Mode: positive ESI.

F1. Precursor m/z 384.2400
93.0700|36[C7H9+] 95.0856|46[C7H11+] 99.0441|100[C5H7O2+] 107.0856|43[C8H11+] 123.0804|40[C8H11O+] 125.0962|42[C8H13O+] 205.1225|51[C13H17O2+] 223.1330|72[C13H19O3+] 349.2015|53[C20H29O5+] 367.2108|40[C20H31O6+]
Assignment: Ion C20H34NO6+, likely [M+NH4]+ of C20H30O6; structure open. Estimated probability 0.93. tR 192 s.

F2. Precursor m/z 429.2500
81.0700|40[C6H9+] 97.1012|54[C7H13+] 99.0441|46[C5H7O2+] 107.0855|41[C8H11+] 121.1011|49[C9H13+] 125.0961|100[C8H13O+] 133.0648|88[C9H9O+] 139.1116|45[C9H15O+] 227.1275|34[C12H19O4+] 377.2704|39
Assignment: The ion is C22H37O8+. Estimated probability 0.98. tR 193 s.

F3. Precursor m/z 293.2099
93.0699|35[C7H9+] 95.0492|51[C6H7O+] 95.0856|43[C7H11+] 107.0856|46[C8H11+] 109.1012|34[C8H13+] 149.0962|38[C10H13O+] 151.1118|48[C10H15O+] 163.1117|35[C11H15O+] 275.2003|54[C18H27O2+] 293.2108|100[C18H29O3+ (precursor)]
Assignment: The ion is C18H29O3+. Class: Fatty Acyls. Estimated probability 1.00. tR 193 s.

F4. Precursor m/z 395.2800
85.0649|36[C5H9O+] 99.0441|39[C5H7O2+] 107.0855|50[C8H11+] 109.1012|41[C8H13+] 123.0804|39[C8H11O+] 125.0961|100[C8H13O+] 127.1117|65[C8H15O+] 133.1012|38[C10H13+] 155.1067|51[C9H15O2+] 165.1274|36[C11H17O+]
Assignment: The ion is C23H39O5+. Estimated probability 0.98. tR 193 s.

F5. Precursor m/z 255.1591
57.0704|11[C4H9+] 109.1012|17[C8H13+] 137.0961|7[C9H13O+] 139.0753|14[C8H11O2+] 149.1326|11[C11H17+] 151.1482|12[C11H19+] 167.1432|8[C11H19O+] 195.1380|100[C12H19O2+] 196.1413|14 255.1590|10[C14H23O4+ (precursor)]
Assignment: The ion is C14H23O4+. Estimated probability 0.99. tR 195 s.

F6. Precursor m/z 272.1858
57.0704|13[C4H9+] 59.0496|33[C3H7O+] 81.0701|22[C6H9+] 93.0699|15[C7H9+] 95.0856|13[C7H11+] 109.1012|15[C8H13+] 159.0207|28 195.1379|100[C12H19O2+] 196.1414|15 255.1588|63[C14H23O4+]
Assignment: The ion is C14H26NO4+. Estimated probability 1.00. tR 196 s.

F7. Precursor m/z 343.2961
95.0856|8[C7H11+] 105.0336|8[C7H5O+] 107.0492|10[C7H7O+] 109.1012|7[C8H13+] 125.0961|4[C8H13O+] 163.0755|13[C10H11O2+] 240.2322|100[C15H30NO+] 241.2355|18 291.1951|8 309.2047|4
Assignment: The ion is C19H39N2O3+. Estimated probability 0.99. tR 197 s.

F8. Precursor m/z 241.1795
71.0858|60[C5H11+] 81.0701|8[C6H9+] 83.0493|9[C5H7O+] 95.0856|8[C7H11+] 99.0805|50[C6H11O+] 107.0855|63[C8H11+] 125.0961|100[C8H13O+] 126.0995|9 143.1067|19[C8H15O2+] 181.1586|12[C12H21O+]
Assignment: Ion C14H25O3+, likely [M+H]+ of C14H24O3; structure open. Estimated probability 0.81. tR 197 s.

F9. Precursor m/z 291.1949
81.0701|54[C6H9+] 93.0700|38[C7H9+] 95.0856|42[C7H11+] 107.0855|38[C8H11+] 119.0856|42[C9H11+] 135.0805|34[C9H11O+] 145.1013|42[C11H13+] 147.0803|38[C10H11O+] 273.1848|63[C18H25O2+] 291.1949|100[C18H27O3+ (precursor)]
Assignment: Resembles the [M+H-H2O]+ spectrum of FA 18:3;O2 (m/z 293.2111); the precursor differs by -H2. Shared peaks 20, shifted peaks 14. That gives C18H27O3+. The scaffold is a hypothesis. tR 197 s.

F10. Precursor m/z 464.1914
89.0598|19[C4H9O2+] 105.0335|11[C7H5O+] 149.0235|48[C8H5O3+] 149.0598|100[C9H9O2+] 150.0268|4 150.0631|9 193.0859|22[C11H13O3+]
Assignment: Ion C23H30NO9+, likely [M+NH4]+ of C23H26O9; structure open. Class: Benzene and substituted derivatives. Estimated probability 0.99. tR 197 s.
Ranked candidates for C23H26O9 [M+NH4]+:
- O=C(OCCOCCOC(=O)c1ccccc1C(=O)OCCOCCO)c1ccccc1 (in silico) 0.23
- none of these 0.77

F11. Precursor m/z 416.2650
71.0494|30[C4H7O+] 93.0700|30[C7H9+] 99.0441|100[C5H7O2+] 101.0597|33[C5H9O2+] 125.0962|46[C8H13O+] 133.1012|35[C10H13+] 175.1118|35[C12H15O+] 189.1121|31[C9H17O4+] 193.1224|49[C12H17O2+] 211.1330|64[C12H19O3+]
Assignment: Ion C21H38NO7+, likely [M+NH4]+ of C21H34O7; structure open. Estimated probability 0.97. tR 198 s.

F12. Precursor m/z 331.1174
95.0855|4 105.0335|11[C7H5O+] 121.0284|39[C7H5O2+] 143.1066|4 149.0597|84[C9H9O2+] 150.0630|7 165.0546|100[C9H9O3+] 166.0580|10
Assignment: Ion C18H19O6+, likely [M+H]+ of C18H18O6; structure open. Class: Benzene and substituted derivatives. Estimated probability 0.98. tR 199 s.
Ranked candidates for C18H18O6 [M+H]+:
- O=C(OCCOCCOC(=O)c1ccc(O)cc1)c1ccccc1 (in silico) 0.15
- O=C(OCCOCCOC(=O)c1ccccc1O)c1ccccc1 (in silico) 0.03
- none of these 0.82

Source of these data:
Organism or sample type: Homo sapiens
Acquired on: Q Exactive
Study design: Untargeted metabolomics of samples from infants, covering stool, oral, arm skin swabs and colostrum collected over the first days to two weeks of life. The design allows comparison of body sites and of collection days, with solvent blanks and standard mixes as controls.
Run details: time: day 2; method: C18 reverse phase, positive ESI, Q Exactive; extract: ethanol-water (9:1)
Repository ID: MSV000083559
